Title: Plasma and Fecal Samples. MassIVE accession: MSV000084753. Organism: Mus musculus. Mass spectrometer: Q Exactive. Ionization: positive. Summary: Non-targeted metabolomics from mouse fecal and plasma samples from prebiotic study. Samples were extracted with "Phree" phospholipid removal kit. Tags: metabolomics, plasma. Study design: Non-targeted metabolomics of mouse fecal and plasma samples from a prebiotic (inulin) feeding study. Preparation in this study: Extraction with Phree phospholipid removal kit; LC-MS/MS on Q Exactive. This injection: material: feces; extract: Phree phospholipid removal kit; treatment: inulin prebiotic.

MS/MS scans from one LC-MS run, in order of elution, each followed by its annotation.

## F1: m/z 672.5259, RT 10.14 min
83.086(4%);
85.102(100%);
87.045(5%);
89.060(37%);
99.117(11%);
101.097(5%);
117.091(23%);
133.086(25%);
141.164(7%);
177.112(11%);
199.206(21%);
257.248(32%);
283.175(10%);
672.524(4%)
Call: C34H74NO11+; most likely C34H70O11 as [M+NH4]+. No structure assigned. Class: Organooxygen compounds. Confidence 0.91.
Annotated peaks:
83.086 C6H11+
85.102 C6H13+
87.045 C4H7O2+
89.060 C4H9O2+
99.117 C7H15+
101.097 C6H13O+
117.091 C6H13O2+
133.086 C6H13O3+
141.164 C10H21+
177.112 C8H17O4+
199.206 C13H27O+
257.248 C16H33O2+
283.175 C12H27O7+
672.524 precursor

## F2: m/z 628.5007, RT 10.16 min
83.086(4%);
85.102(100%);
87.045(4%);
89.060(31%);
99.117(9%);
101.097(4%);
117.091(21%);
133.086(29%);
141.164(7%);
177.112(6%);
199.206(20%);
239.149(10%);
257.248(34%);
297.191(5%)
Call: C32H70NO10+; most likely C32H66O10 as [M+NH4]+. No structure assigned. Confidence 0.82.
Annotated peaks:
83.086 C6H11+
85.102 C6H13+
89.060 C4H9O2+
99.117 C7H15+
101.097 C6H13O+
117.091 C6H13O2+
133.086 C6H13O3+
141.164 C10H21+
177.112 C8H17O4+
199.206 C13H27O+
239.149 C10H23O6+
257.248 C16H33O2+
297.191 C13H29O7+
Candidates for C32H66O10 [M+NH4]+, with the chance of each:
CCCCCCCCCCOCC(C)OCC(C)OCC(C)OCC(C)OCCOCCOCCOCCOCCO (in silico) (0.21)
something else (0.79)

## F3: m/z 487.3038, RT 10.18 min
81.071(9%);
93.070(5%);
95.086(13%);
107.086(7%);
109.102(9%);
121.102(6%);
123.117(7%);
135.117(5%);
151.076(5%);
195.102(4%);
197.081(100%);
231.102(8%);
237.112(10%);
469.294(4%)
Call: Ion formula C29H43O6+; adduct and structure open. Class: Prenol lipids. Confidence 1.00.
Annotated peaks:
81.071 C6H9+
93.070 C7H9+
95.086 C7H11+
107.086 C8H11+
109.102 C8H13+
121.102 C9H13+
123.117 C9H15+
135.117 C10H15+
151.076 C9H11O2+
195.102 C11H15O3+
197.081 C10H13O4+
231.102 C14H15O3+
237.112 C13H17O4+
469.294 C29H41O5+

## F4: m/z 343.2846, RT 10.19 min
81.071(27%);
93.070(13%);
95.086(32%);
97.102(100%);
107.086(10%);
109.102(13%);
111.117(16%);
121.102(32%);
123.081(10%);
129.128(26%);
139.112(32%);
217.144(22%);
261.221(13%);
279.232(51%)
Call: C20H39O4+; most likely C20H38O4 as [M+H]+. No structure assigned. Confidence 0.98.
Annotated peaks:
81.071 C6H9+
93.070 C7H9+
95.086 C7H11+
97.102 C7H13+
107.086 C8H11+
109.102 C8H13+
111.117 C8H15+
121.102 C9H13+
123.081 C8H11O+
129.128 C8H17O+
139.112 C9H15O+
217.144 C11H21O4+
261.221 C18H29O+
279.232 C18H31O2+

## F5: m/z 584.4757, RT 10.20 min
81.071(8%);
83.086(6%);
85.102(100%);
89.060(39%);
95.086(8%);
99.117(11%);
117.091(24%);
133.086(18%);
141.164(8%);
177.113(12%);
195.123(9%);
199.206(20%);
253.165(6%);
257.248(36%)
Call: C30H66NO9+; most likely C30H62O9 as [M+NH4]+. No structure assigned. Confidence 0.96.
Annotated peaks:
81.071 C6H9+
83.086 C6H11+
85.102 C6H13+
89.060 C4H9O2+
95.086 C7H11+
99.117 C7H15+
117.091 C6H13O2+
133.086 C6H13O3+
141.164 C10H21+
177.113 C8H17O4+
195.123 C8H19O5+
199.206 C13H27O+
253.165 C11H25O6+
257.248 C16H33O2+
Candidates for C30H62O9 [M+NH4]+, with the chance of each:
CCCCCCCCCCOCC(C)OCC(C)OCC(C)OCC(C)OCCOCCOCCOCCO (in silico) (0.22)
something else (0.78)

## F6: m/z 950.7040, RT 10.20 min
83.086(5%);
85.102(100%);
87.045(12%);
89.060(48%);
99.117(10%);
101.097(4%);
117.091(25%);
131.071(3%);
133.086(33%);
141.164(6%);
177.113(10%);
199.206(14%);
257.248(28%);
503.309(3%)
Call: C47H100NO17+; most likely C47H96O17 as [M+NH4]+. No structure assigned. Class: Organooxygen compounds. Confidence 0.90.
Annotated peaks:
83.086 C6H11+
85.102 C6H13+
87.045 C4H7O2+
89.060 C4H9O2+
99.117 C7H15+
117.091 C6H13O2+
133.086 C6H13O3+
141.164 C10H21+
177.113 C8H17O4+
199.206 C13H27O+
257.248 C16H33O2+
Candidates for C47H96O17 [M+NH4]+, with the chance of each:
CCCCCCCCCCCCCCCOCCOCCOCCOCCOCCOCCOCCOCCOCCOCCOCCOCCOCCOCCOCCOCCO (0.29)
something else (0.71)

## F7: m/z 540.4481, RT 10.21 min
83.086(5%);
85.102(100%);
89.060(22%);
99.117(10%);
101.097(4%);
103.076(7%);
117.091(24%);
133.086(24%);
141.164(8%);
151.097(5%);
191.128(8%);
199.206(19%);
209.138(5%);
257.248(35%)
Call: C28H62NO8+; most likely C28H58O8 as [M+NH4]+. No structure assigned. Class: Organooxygen compounds. Confidence 0.97.
Annotated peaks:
83.086 C6H11+
85.102 C6H13+
99.117 C7H15+
101.097 C6H13O+
103.076 C5H11O2+
117.091 C6H13O2+
141.164 C10H21+
151.097 C6H15O4+
191.128 C9H19O4+
199.206 C13H27O+
209.138 C9H21O5+
257.248 C16H33O2+
Candidates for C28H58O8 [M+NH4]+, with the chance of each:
CCCCCCCCCCOCC(C)OCC(C)OCC(C)OCC(C)OCCOCCOCCO (in silico) (0.21)
something else (0.79)

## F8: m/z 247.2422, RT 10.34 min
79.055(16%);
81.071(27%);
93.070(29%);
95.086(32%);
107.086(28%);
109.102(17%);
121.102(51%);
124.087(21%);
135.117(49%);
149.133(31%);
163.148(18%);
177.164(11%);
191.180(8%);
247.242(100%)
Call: Ion formula C18H31+; adduct and structure open. Possibly formed in the source. Confidence 1.00.
Annotated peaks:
79.055 C6H7+
81.071 C6H9+
93.070 C7H9+
95.086 C7H11+
107.086 C8H11+
109.102 C8H13+
121.102 C9H13+
135.117 C10H15+
149.133 C11H17+
163.148 C12H19+
177.164 C13H21+
191.180 C14H23+
247.242 precursor
